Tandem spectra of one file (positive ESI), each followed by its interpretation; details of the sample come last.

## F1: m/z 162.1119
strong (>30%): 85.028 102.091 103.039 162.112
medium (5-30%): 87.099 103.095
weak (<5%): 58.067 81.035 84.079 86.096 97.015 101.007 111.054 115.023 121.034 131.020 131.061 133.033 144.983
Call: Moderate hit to Carnitine, C[N+](C)(C)CC(O)CC(=O)[O-]; C7H15NO3 as [M+H]+. The formula is firmer than the structure. tR 19 s.
Peak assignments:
  58.067: C3H8N+ (loss of C4H8O3)
  85.028: C4H5O2+ (loss of C3H11NO)
  102.091: C5H12NO+ (loss of C2H4O2)
  103.039: C4H7O3+ (loss of C3H9N)
  162.112: C7H16NO3+ (precursor)

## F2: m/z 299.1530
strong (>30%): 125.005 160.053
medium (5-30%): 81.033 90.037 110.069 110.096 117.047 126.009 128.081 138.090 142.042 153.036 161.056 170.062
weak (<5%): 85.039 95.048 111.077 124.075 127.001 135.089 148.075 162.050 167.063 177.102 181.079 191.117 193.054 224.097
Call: Ion C13H23N4O2S+, likely [M+H]+ of C13H22N4O2S; structure open. Class: Organonitrogen compounds. Confidence 0.92. tR 21 s.
Peak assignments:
  81.033: C5H5O+
  85.039: C3H5N2O+
  90.037: C3H8NS+
  110.069: C5H8N3+ (loss of C8H15NO2S)
  110.096: C7H12N+ (loss of C6H11N3O2S)
  117.047: C4H9N2S+ (loss of C9H14N2O2)
  125.005: C6H5OS+ (loss of C7H18N4O)
  128.081: C5H10N3O+ (loss of C8H13NOS)
  138.090: C8H12NO+ (loss of C5H11N3OS)
  142.042: C5H8N3S+ (loss of C8H15NO2)
  153.036: C8H9OS+ (loss of C5H14N4O)
  160.053: C5H10N3OS+ (loss of C8H13NO)
  170.062: C8H12NOS+ (loss of C5H11N3O)
  191.117: C11H15N2O+ (loss of C2H8N2OS)

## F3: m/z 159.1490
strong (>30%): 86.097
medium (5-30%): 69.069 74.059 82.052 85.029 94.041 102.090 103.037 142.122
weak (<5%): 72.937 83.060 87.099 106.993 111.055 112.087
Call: Ion C8H19N2O+, likely [M+H]+ of C8H18N2O; structure open. Confidence 0.93. tR 22 s.
Peak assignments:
  69.069: C5H9+ (loss of C3H10N2O)
  74.059: C3H8NO+ (loss of C5H11N)
  83.060: C4H7N2+ (loss of C4H12O)
  86.097: C5H12N+ (loss of C3H7NO)
  102.090: C5H12NO+ (loss of C3H7N)
  142.122: C8H16NO+ (loss of NH3)

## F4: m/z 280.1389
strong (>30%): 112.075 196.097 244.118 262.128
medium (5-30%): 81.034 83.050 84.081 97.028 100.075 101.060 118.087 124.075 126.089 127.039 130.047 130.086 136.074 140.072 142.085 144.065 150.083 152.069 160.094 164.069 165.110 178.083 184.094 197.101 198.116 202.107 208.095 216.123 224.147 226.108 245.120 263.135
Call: Ion C11H22NO7+, likely [M+H]+ of C11H21NO7; structure open. Confidence 0.98. tR 24 s.
Peak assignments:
  81.034: C5H5O+ (loss of C6H17NO6)
  83.050: C5H7O+ (loss of C6H15NO6)
  84.081: C5H10N+ (loss of C6H12O7)
  97.028: C5H5O2+ (loss of C6H17NO5)
  100.075: C5H10NO+ (loss of C6H12O6)
  101.060: C5H9O2+ (loss of C6H13NO5)
  112.075: C6H10NO+ (loss of C5H12O6)
  118.087: C5H12NO2+ (loss of C6H10O5)
  124.075: C7H10NO+ (loss of C4H12O6)
  126.089: C7H12NO+ (loss of C4H10O6)
  127.039: C6H7O3+ (loss of C5H15NO4)
  130.086: C6H12NO2+ (loss of C5H10O5)
  136.074: C8H10NO+ (loss of C3H12O6)
  140.072: C7H10NO2+ (loss of C4H12O5)
  142.085: C7H12NO2+ (loss of C4H10O5)
  144.065: C6H10NO3+ (loss of C5H12O4)
  152.069: C8H10NO2+ (loss of C3H12O5)
  164.069: C9H10NO2+ (loss of C2H12O5)
  165.110: C7H17O4+ (loss of C4H5NO3)
  184.094: C9H14NO3+ (loss of C2H8O4)
  196.097: C10H14NO3+ (loss of CH8O4)
  202.107: C9H16NO4+ (loss of C2H6O3)
  208.095: C11H14NO3+ (loss of H8O4)
  216.123: C10H18NO4+ (loss of CH2O2 + H2O)
  224.147: C9H22NO5+ (loss of C2O2)
  226.108: C11H16NO4+ (loss of 3 H2O)
  244.118: C11H18NO5+ (loss of 2 H2O)
  262.128: C11H20NO6+ (loss of H2O)
Candidates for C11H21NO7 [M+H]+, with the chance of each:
  O=C(O)CCCCNCC(=O)C(O)C(O)C(O)CO, p=17%
  O=CC(NCCCCC(=O)O)C(O)C(O)C(O)CO, p=5%
  O=C(O)CCCCNCC1(O)OC(CO)C(O)C1O (in silico), p=3%
  other, p=75%

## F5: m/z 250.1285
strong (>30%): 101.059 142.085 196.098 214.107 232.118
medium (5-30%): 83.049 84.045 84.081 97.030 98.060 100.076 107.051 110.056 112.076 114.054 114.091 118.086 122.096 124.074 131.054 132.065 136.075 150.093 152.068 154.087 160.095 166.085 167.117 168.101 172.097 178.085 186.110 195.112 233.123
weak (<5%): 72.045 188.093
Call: Ion C10H20NO6+, likely [M+H]+ of C10H19NO6; structure open. Confidence 0.97. tR 24 s.
Peak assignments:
  72.045: C3H6NO+ (loss of C7H14O5)
  83.049: C5H7O+ (loss of C5H13NO5)
  84.045: C4H6NO+ (loss of C6H14O5)
  84.081: C5H10N+ (loss of C5H10O6)
  97.030: C5H5O2+ (loss of C5H15NO4)
  98.060: C5H8NO+ (loss of C5H12O5)
  100.076: C5H10NO+ (loss of C5H10O5)
  101.059: C5H9O2+ (loss of C5H11NO4)
  107.051: C7H7O+ (loss of C3H13NO5)
  112.076: C6H10NO+ (loss of C4H10O5)
  114.054: C5H8NO2+ (loss of C5H12O4)
  114.091: C6H12NO+ (loss of C4H8O5)
  118.086: C5H12NO2+ (loss of C5H8O4)
  122.096: C8H12N+ (loss of C2H8O6)
  124.074: C7H10NO+ (loss of C3H10O5)
  132.065: C5H10NO3+ (loss of C5H10O3)
  136.075: C8H10NO+ (loss of C2H10O5)
  142.085: C7H12NO2+ (loss of C3H8O4)
  154.087: C8H12NO2+ (loss of C2H8O4)
  160.095: C7H14NO3+ (loss of C3H6O3)
  166.085: C9H12NO2+ (loss of CH8O4)
  168.101: C9H14NO2+ (loss of CH6O4)
  172.097: C8H14NO3+ (loss of C2H6O3)
  178.085: C10H12NO2+ (loss of H8O4)
  186.110: C9H16NO3+ (loss of CH2O2 + H2O)
  188.093: C8H14NO4+ (loss of C2H6O2)
  196.098: C10H14NO3+ (loss of 3 H2O)
  214.107: C10H16NO4+ (loss of 2 H2O)
  232.118: C10H18NO5+ (loss of H2O)
Candidates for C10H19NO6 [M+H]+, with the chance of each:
  O=C(O)CCCCNCC1(O)OCC(O)C1O, p=15%
  O=C(O)CCCCNCC(=O)C(O)C(O)CO (in silico), p=8%
  other, p=77%

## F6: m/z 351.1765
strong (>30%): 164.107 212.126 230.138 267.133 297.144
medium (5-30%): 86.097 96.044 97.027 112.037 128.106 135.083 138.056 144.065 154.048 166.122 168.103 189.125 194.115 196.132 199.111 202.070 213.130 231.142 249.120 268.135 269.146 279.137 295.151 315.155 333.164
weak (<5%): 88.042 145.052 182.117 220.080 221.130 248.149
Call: Ion C14H27N2O8+, likely [M+H]+ of C14H26N2O8; structure open. Confidence 0.99. tR 32 s.
Peak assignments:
  86.097: C5H12N+
  96.044: C5H6NO+
  97.027: C5H5O2+
  128.106: C7H14NO+
  138.056: C7H8NO2+
  144.065: C6H10NO3+
  154.048: C7H8NO3+ (loss of C7H19NO5)
  164.107: C10H14NO+ (loss of C4H13NO7)
  166.122: C10H16NO+ (loss of C4H11NO7)
  182.117: C10H16NO2+ (loss of C4H11NO6)
  194.115: C11H16NO2+ (loss of C3H11NO6)
  196.132: C11H18NO2+ (loss of C3H9NO6)
  202.070: C8H12NO5+ (loss of C6H15NO3)
  212.126: C11H18NO3+ (loss of C3H9NO5)
  220.080: C8H14NO6+ (loss of C6H13NO2)
  221.130: C12H17N2O2+ (loss of C2H10O6)
  230.138: C11H20NO4+ (loss of C3H7NO4)
  248.149: C11H22NO5+ (loss of C3H5NO3)
  267.133: C13H19N2O4+ (loss of CH8O4)
  295.151: C11H23N2O7+ (loss of C3H4O)
  297.144: C14H21N2O5+ (loss of 3 H2O)
  315.155: C14H23N2O6+ (loss of 2 H2O)
  333.164: C14H25N2O7+ (loss of H2O)
Candidates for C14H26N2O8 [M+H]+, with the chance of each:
  CC(C)CC(NCC(=O)C(O)C(O)C(O)CO)C(=O)NCC(=O)O (in silico), p=10%
  CCC(C)C(NCC(=O)C(O)C(O)C(O)CO)C(=O)NCC(=O)O (in silico), p=4%
  other, p=86%

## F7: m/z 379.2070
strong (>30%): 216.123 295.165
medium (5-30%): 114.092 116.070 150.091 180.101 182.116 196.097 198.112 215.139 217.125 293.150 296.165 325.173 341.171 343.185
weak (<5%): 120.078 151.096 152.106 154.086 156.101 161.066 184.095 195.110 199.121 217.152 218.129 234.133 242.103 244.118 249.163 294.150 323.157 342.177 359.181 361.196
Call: Ion C16H31N2O8+, likely [M+H]+ of C16H30N2O8; structure open. Confidence 0.97. tR 34 s.
Peak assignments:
  114.092: C6H12NO+
  116.070: C5H10NO2+
  150.091: C9H12NO+
  154.086: C8H12NO2+
  180.101: C10H14NO2+ (loss of C6H17NO6)
  182.116: C10H16NO2+ (loss of C6H15NO6)
  196.097: C10H14NO3+ (loss of C6H17NO5)
  198.112: C10H16NO3+ (loss of C6H15NO5)
  215.139: C10H19N2O3+ (loss of C6H12O5)
  216.123: C10H18NO4+ (loss of C6H13NO4)
  293.150: C15H21N2O4+ (loss of CH10O4)
  295.165: C15H23N2O4+ (loss of CH8O4)
  325.173: C16H25N2O5+ (loss of 3 H2O)
  343.185: C16H27N2O6+ (loss of 2 H2O)
Candidates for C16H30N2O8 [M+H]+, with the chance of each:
  CC(C)C(NC(=O)C(NCC(=O)C(O)C(O)C(O)CO)C(C)C)C(=O)O (in silico), p=10%
  CC(C)C(NC(=O)C(NCC1(O)OCC(O)C(O)C1O)C(C)C)C(=O)O (in silico), p=4%
  other, p=86%

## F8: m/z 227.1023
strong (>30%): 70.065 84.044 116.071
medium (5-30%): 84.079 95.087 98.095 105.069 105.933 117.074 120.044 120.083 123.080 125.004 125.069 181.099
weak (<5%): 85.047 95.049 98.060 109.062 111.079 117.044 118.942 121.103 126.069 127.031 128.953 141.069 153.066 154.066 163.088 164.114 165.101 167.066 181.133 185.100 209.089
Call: C10H14N2O4, [M+H]+: PyroGlu-Pro or an isomer (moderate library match). O=C1CCC(C(=O)N2CCCC2C(=O)O)N1. tR 35 s.
Peak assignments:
  70.065: C4H8N+ (loss of C6H7NO4)
  84.044: C4H6NO+ (loss of C6H9NO3)
  84.079: C5H10N+ (loss of C5H5NO4)
  116.071: C5H10NO2+ (loss of C5H5NO2)
  125.069: C6H9N2O+ (loss of C4H6O3)
  209.089: C10H13N2O3+ (loss of H2O)

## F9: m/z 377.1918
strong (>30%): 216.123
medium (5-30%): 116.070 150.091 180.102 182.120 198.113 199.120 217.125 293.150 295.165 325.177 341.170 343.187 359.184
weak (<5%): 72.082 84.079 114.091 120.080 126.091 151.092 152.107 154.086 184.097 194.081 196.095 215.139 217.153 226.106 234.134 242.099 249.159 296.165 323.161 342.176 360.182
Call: Ion C16H29N2O8+, likely [M+H]+ of C16H28N2O8; structure open. Class: Carboxylic acids and derivatives. Confidence 0.95. tR 36 s.
Peak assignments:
  114.091: C6H12NO+
  116.070: C5H10NO2+
  150.091: C9H12NO+
  180.102: C10H14NO2+ (loss of C6H15NO6)
  196.095: C10H14NO3+ (loss of C6H15NO5)
  198.113: C10H16NO3+ (loss of C6H13NO5)
  216.123: C10H18NO4+ (loss of C6H11NO4)
  293.150: C15H21N2O4+ (loss of CH8O4)
  295.165: C15H23N2O4+ (loss of CH6O4)
  341.170: C16H25N2O6+ (loss of 2 H2O)
  359.184: C16H27N2O7+ (loss of H2O)

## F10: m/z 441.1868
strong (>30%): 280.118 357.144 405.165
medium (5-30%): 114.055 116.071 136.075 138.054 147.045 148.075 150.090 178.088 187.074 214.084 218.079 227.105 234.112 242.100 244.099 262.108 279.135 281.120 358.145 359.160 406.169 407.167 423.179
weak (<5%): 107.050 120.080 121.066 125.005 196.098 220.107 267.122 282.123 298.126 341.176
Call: Ion C20H29N2O9+, likely [M+H]+ of C20H28N2O9; structure open. Confidence 0.94. tR 40 s.
Peak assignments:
  107.050: C7H7O+
  114.055: C5H8NO2+
  116.071: C5H10NO2+
  120.080: C8H10N+
  136.075: C8H10NO+
  138.054: C7H8NO2+
  147.045: C9H7O2+
  148.075: C9H10NO+
  150.090: C9H12NO+
  178.088: C10H12NO2+
  187.074: C12H11O2+
  196.098: C10H14NO3+
  214.084: C13H12NO2+
  218.079: C12H12NO3+
  227.105: C15H15O2+
  234.112: C13H16NO3+
  242.100: C11H16NO5+ (loss of C9H13NO4)
  262.108: C14H16NO4+ (loss of C6H13NO5)
  279.135: C14H19N2O4+ (loss of C6H10O5)
  280.118: C14H18NO5+ (loss of C6H11NO4)
  298.126: C14H20NO6+ (loss of C6H9NO3)
  357.144: C19H21N2O5+ (loss of CH8O4)
  359.160: C19H23N2O5+ (loss of CH6O4)
  405.165: C20H25N2O7+ (loss of 2 H2O)
  423.179: C20H27N2O8+ (loss of H2O)
Candidates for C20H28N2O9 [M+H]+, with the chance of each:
  O=C(CNC(Cc1ccc(O)cc1)C(=O)N1CCCC1C(=O)O)C(O)C(O)C(O)CO (in silico), p=7%
  O=C(O)C1CCCN1C(=O)C(Cc1ccc(O)cc1)NCC1(O)OC(CO)C(O)C1O (in silico), p=6%
  other, p=87%

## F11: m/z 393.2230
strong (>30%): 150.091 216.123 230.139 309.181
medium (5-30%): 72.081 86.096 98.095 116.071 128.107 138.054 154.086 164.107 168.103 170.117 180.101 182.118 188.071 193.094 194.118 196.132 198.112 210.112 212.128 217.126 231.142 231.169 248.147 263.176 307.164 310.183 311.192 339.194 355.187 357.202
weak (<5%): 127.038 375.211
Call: Ion C17H33N2O8+, likely [M+H]+ of C17H32N2O8; structure open. Class: Carboxylic acids and derivatives. Confidence 0.96. tR 62 s.
Peak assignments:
  72.081: C4H10N+
  86.096: C5H12N+
  98.095: C6H12N+
  116.071: C5H10NO2+
  127.038: C6H7O3+
  128.107: C7H14NO+
  138.054: C7H8NO2+
  150.091: C9H12NO+
  154.086: C8H12NO2+
  164.107: C10H14NO+
  168.103: C9H14NO2+
  170.117: C9H16NO2+
  180.101: C10H14NO2+
  182.118: C10H16NO2+
  188.071: C11H10NO2+
  194.118: C11H16NO2+ (loss of C6H17NO6)
  196.132: C11H18NO2+ (loss of C6H15NO6)
  198.112: C10H16NO3+ (loss of C7H17NO5)
  210.112: C11H16NO3+ (loss of C6H17NO5)
  212.128: C11H18NO3+ (loss of C6H15NO5)
  216.123: C10H18NO4+ (loss of C7H15NO4)
  230.139: C11H20NO4+ (loss of C6H13NO4)
  231.169: C11H23N2O3+ (loss of C6H10O5)
  248.147: C11H22NO5+ (loss of C6H11NO3)
  263.176: C15H23N2O2+ (loss of C2H10O6)
  307.164: C16H23N2O4+ (loss of CH10O4)
  309.181: C16H25N2O4+ (loss of CH8O4)
  339.194: C17H27N2O5+ (loss of 3 H2O)
  357.202: C17H29N2O6+ (loss of 2 H2O)
  375.211: C17H31N2O7+ (loss of H2O)

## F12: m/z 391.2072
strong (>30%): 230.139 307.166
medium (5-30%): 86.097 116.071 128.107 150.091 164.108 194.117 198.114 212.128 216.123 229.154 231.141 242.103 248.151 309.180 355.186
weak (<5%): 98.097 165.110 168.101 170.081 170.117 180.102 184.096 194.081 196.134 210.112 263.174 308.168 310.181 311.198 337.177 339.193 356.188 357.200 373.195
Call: Ion C17H31N2O8+, likely [M+H]+ of C17H30N2O8; structure open. Class: Carboxylic acids and derivatives. Confidence 0.92. tR 72 s.
Peak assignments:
  86.097: C5H12N+
  116.071: C5H10NO2+
  128.107: C7H14NO+
  150.091: C9H12NO+
  164.108: C10H14NO+
  168.101: C9H14NO2+
  170.081: C8H12NO3+
  170.117: C9H16NO2+
  194.117: C11H16NO2+ (loss of C6H15NO6)
  212.128: C11H18NO3+ (loss of C6H13NO5)
  216.123: C10H18NO4+ (loss of C7H13NO4)
  229.154: C11H21N2O3+ (loss of C6H10O5)
  230.139: C11H20NO4+ (loss of C6H11NO4)
  242.103: C11H16NO5+ (loss of C6H15NO3)
  263.174: C15H23N2O2+ (loss of C2H8O6)
  307.166: C16H23N2O4+ (loss of CH8O4)
  309.180: C16H25N2O4+ (loss of CH6O4)
  337.177: C17H25N2O5+ (loss of 3 H2O)
  355.186: C17H27N2O6+ (loss of 2 H2O)
  373.195: C17H29N2O7+ (loss of H2O)
Candidates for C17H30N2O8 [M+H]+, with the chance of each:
  CC(C)CC(NCC(=O)C(O)C(O)C(O)CO)C(=O)N1CCCC1C(=O)O (in silico), p=17%
  CCC(C)C(NCC(=O)C(O)C(O)C(O)CO)C(=O)N1CCCC1C(=O)O (in silico), p=3%
  other, p=80%

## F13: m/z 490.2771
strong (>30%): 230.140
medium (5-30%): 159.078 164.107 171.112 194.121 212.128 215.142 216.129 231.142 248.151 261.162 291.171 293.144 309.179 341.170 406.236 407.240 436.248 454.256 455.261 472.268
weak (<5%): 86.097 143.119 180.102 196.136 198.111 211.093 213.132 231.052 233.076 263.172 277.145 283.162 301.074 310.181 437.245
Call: Ion C22H40N3O9+, likely [M+H]+ of C22H39N3O9; structure open. Confidence 0.91. tR 189 s.
Peak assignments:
  143.119: C7H15N2O+
  159.078: C6H11N2O3+
  164.107: C10H14NO+
  171.112: C8H15N2O2+
  198.111: C10H16NO3+
  212.128: C11H18NO3+
  215.142: C15H19O+
  233.076: C8H13N2O6+
  261.162: C20H21+
  309.179: C16H25N2O4+ (loss of C6H15NO5)
  406.236: C21H32N3O5+ (loss of CH8O4)
  436.248: C20H38NO9+ (loss of C2H2N2)
  454.256: C22H36N3O7+ (loss of 2 H2O)
  472.268: C22H38N3O8+ (loss of H2O)

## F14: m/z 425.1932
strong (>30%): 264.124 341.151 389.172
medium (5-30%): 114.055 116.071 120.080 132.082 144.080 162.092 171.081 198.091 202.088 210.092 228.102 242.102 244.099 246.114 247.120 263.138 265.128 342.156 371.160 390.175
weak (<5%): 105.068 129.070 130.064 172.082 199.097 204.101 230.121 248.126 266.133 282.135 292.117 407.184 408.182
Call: Ion C20H29N2O8+, likely [M+H]+ of C20H28N2O8; structure open. Class: Carboxylic acids and derivatives. Confidence 0.99. tR 191 s.
Peak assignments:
  114.055: C5H8NO2+
  116.071: C5H10NO2+
  120.080: C8H10N+
  144.080: C10H10N+
  162.092: C10H12NO+
  171.081: C12H11O+
  198.091: C13H12NO+
  202.088: C12H12NO2+
  210.092: C14H12NO+
  228.102: C14H14NO2+ (loss of C6H15NO6)
  242.102: C11H16NO5+ (loss of C9H13NO3)
  248.126: C14H18NO3+ (loss of C6H11NO5)
  263.138: C14H19N2O3+ (loss of C6H10O5)
  264.124: C14H18NO4+ (loss of C6H11NO4)
  341.151: C19H21N2O4+ (loss of CH8O4)
  371.160: C20H23N2O5+ (loss of 3 H2O)
  389.172: C20H25N2O6+ (loss of 2 H2O)
  407.184: C20H27N2O7+ (loss of H2O)
Candidates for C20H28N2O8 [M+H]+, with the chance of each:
  O=C(CNC(Cc1ccccc1)C(=O)N1CCCC1C(=O)O)C(O)C(O)C(O)CO (in silico), p=19%
  O=C(O)C1CCCN1C(=O)C(Cc1ccccc1)NCC1(O)OC(CO)C(O)C1O (in silico), p=4%
  other, p=77%

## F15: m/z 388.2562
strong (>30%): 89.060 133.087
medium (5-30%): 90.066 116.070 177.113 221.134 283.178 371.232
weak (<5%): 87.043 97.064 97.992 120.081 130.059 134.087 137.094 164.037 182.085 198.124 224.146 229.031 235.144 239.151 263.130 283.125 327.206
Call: Best structure, with high confidence: Octaethylene glycol, OCCOCCOCCOCCOCCOCCOCCOCCO (C16H34O9, [M+NH4]+). Class: Organooxygen compounds. Confidence 0.91. tR 206 s.
Peak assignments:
  87.043: C4H7O2+
  89.060: C4H9O2+ from *CCOCCO
  97.064: C6H9O+
  133.087: C6H13O3+ from *CCOCCOCCO
  177.113: C8H17O4+ from *CCOCCOCCOCCO
Candidates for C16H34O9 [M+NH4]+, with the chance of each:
  Octaethylene glycol, OCCOCCOCCOCCOCCOCCOCCOCCO, p=91%
  other, p=9%

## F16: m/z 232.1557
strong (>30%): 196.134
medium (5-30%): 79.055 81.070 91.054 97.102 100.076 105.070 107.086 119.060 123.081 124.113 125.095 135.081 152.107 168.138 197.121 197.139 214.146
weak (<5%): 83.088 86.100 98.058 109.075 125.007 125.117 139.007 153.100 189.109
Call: Composition C11H22NO4+; not identified further. Confidence 1.00. tR 210 s.
Peak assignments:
  79.055: C6H7+ (loss of C5H15NO4)
  81.070: C6H9+ (loss of C5H13NO4)
  91.054: C7H7+ (loss of C4H15NO4)
  97.102: C7H13+ (loss of C4H9NO4)
  98.058: C5H8NO+ (loss of C6H14O3)
  100.076: C5H10NO+ (loss of C6H12O3)
  105.070: C8H9+ (loss of C3H13NO4)
  107.086: C8H11+ (loss of C3H11NO4)
  124.113: C8H14N+ (loss of C3H8O4)
  125.095: C8H13O+ (loss of C3H9NO3)
  135.081: C9H11O+ (loss of C2H11NO3)
  152.107: C9H14NO+ (loss of C2H8O3)
  168.138: C10H18NO+ (loss of CH2O2 + H2O)
  196.134: C11H18NO2+ (loss of 2 H2O)

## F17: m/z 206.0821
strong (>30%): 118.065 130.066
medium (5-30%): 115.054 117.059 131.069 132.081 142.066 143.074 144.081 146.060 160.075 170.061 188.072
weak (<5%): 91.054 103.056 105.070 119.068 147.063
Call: Level 2: Indolelactic acid | C11H11NO3 | [M+H]+ | O=C(O)C(O)Cc1c[nH]c2ccccc12. tR 220 s.
Peak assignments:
  91.054: C7H7+ (loss of C4H5NO3)
  105.070: C8H9+ (loss of C3H3NO3)
  115.054: C9H7+ (loss of C2H5NO3)
  118.065: C8H8N+ from *c1c[nH]c2ccccc12
  130.066: C9H8N+ indolylmethyl (quinolinium)
  132.081: C9H10N+ from *Cc1c[nH]c2ccccc12
  142.066: C10H8N+ (loss of CH2O2 + H2O)
  144.081: C10H10N+ (loss of CH2O3)
  146.060: C9H8NO+ (loss of C2H4O2)
  160.075: C10H10NO+ (loss of CH2O2)
  170.061: C11H8NO+ (loss of 2 H2O)
  188.072: C11H10NO2+ (loss of H2O)

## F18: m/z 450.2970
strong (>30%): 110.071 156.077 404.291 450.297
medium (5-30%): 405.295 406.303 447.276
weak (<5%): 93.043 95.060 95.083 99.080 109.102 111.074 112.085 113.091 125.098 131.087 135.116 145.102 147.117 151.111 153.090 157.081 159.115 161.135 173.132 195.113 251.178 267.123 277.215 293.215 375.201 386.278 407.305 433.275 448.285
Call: Formula only (level 4): C24H39N3O5, [M+H]+. tR 272 s.
Peak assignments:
  95.060: C5H7N2+
  99.080: C6H11O+
  109.102: C8H13+
  110.071: C5H8N3+
  112.085: C5H10N3+
  131.087: C10H11+
  135.116: C10H15+
  145.102: C11H13+
  147.117: C11H15+
  156.077: C6H10N3O2+
  173.132: C13H17+
  267.123: C14H19O5+ (loss of C10H21N3)
  386.278: C23H36N3O2+ (loss of CH2O2 + H2O)
  404.291: C23H38N3O3+ (loss of CH2O2)
  406.303: C23H40N3O3+ (loss of CO2)
  450.297: C24H40N3O5+ (precursor)

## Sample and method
Species: Homo sapiens
Instrument: maXis
Preparation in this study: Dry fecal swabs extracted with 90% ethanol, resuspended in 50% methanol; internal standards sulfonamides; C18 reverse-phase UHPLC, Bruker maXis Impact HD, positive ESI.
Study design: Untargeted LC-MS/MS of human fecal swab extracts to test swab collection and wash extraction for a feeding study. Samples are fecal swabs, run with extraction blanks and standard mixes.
Sample: extract: 90% ethanol, resuspended in 50% methanol; method: C18 RP-UHPLC, positive ESI, Bruker maXis Impact HD; material: feces (swab extract)
Project: feeding study
